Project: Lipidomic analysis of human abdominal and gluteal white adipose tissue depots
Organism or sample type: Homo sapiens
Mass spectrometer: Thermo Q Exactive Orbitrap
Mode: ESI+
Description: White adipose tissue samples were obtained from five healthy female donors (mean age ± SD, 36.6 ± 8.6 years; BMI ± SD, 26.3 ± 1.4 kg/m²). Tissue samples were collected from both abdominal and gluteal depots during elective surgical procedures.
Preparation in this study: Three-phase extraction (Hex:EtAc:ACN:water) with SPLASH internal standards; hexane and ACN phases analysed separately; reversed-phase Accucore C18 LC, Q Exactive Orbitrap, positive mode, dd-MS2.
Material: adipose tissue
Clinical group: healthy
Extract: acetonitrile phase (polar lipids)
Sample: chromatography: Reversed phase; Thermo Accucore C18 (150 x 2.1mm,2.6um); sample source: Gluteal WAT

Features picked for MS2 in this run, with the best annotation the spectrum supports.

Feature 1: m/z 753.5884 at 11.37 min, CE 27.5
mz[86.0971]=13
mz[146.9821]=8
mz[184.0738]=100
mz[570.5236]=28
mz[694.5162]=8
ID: Composition C41H83N2NaO6P+; not identified further.
Peaks: 694.5162 = C38H74NNaO6P+ loss of C3H9N; 570.5236 = C36H69NNaO2+; 146.9821 = C2H5NaO4P+; 86.0971 = C5H12N+

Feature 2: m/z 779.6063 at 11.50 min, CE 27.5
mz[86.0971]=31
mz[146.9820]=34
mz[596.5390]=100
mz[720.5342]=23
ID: [M+Na]+ of SM 38:2;O2, C43H85N2O6P. This ion alone may not settle the call.
Peaks: 720.5342 = C40H76NNaO6P+ loss of C3H9N; 596.5390 = C38H71NNaO2+; 146.9820 = C2H5NaO4P+; 86.0971 = C5H12N+

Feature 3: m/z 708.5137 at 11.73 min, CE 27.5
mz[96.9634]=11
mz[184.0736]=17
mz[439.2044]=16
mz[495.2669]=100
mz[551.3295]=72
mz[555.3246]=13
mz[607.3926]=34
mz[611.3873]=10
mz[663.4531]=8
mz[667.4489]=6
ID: Unassigned.
